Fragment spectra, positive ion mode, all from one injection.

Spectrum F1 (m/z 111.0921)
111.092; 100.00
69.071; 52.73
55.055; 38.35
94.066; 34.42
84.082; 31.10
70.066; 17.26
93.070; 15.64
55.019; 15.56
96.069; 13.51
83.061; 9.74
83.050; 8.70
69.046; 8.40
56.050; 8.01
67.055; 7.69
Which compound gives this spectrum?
The ion is C6H11N2+. Estimated probability 1.00. It comes off at 1046 s.
Annotated peaks: 55.055 = C4H7+ loss of C2H4N2; 56.050 = C3H6N+ loss of C3H5N; 67.055 = C5H7+ loss of CH4N2; 69.046 = C3H5N2+ loss of C3H6; 69.071 = C5H9+ loss of CH2N2; 70.066 = C4H8N+ loss of C2H3N; 83.061 = C4H7N2+ loss of C2H4; 84.082 = C5H10N+ loss of HCN; 94.066 = C6H8N+ loss of NH3; 111.092 = precursor

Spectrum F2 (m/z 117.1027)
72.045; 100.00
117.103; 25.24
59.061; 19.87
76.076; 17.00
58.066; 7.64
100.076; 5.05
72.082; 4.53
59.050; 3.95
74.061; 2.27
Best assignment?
The ion is C5H13N2O+. Estimated probability 0.99. It comes off at 1024 s.
Annotated peaks: 58.066 = C3H8N+ loss of C2H5NO; 59.061 = C2H7N2+ loss of C3H6O; 72.045 = C3H6NO+ loss of C2H7N; 72.082 = C4H10N+ loss of CH3NO; 76.076 = C3H10NO+ loss of C2H3N; 100.076 = C5H10NO+ loss of NH3; 117.103 = precursor

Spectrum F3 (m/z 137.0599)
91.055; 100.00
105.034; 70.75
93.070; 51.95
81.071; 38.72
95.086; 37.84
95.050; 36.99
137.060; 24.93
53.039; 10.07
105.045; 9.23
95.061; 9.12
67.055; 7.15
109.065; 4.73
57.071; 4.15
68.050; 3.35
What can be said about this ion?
Level 3: C8H8O2 | [M+H]+ | Methyl benzoate or isomer | O(C)C(=O)c1ccccc1. It comes off at 1052 s.
Annotated peaks: 91.055 = C7H7+ loss of CH2O2; 93.070 = C7H9+ loss of CO2; 95.050 = C6H7O+ loss of C2H2O; 105.034 = C7H5O+ loss of CH4O; 137.060 = precursor

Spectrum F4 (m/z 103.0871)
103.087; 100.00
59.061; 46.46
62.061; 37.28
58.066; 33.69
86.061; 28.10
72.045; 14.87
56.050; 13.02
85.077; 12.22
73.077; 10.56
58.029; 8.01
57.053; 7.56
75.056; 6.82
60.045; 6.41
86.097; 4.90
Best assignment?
The ion is C4H11N2O+. Estimated probability 0.96. It comes off at 1029 s.
Annotated peaks: 56.050 = C3H6N+ loss of CH5NO; 58.029 = C2H4NO+ loss of C2H7N; 58.066 = C3H8N+ loss of CH3NO; 59.061 = C2H7N2+ loss of C2H4O; 60.045 = C2H6NO+ loss of C2H5N; 62.061 = C2H8NO+ loss of C2H3N; 72.045 = C3H6NO+ loss of CH5N; 73.077 = C3H9N2+ loss of CH2O; 75.056 = C2H7N2O+ loss of C2H4; 85.077 = C4H9N2+ loss of H2O; 86.061 = C4H8NO+ loss of NH3; 103.087 = precursor

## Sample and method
MS platform: Q Exactive HF
Run details: run type: pooled QC
Study: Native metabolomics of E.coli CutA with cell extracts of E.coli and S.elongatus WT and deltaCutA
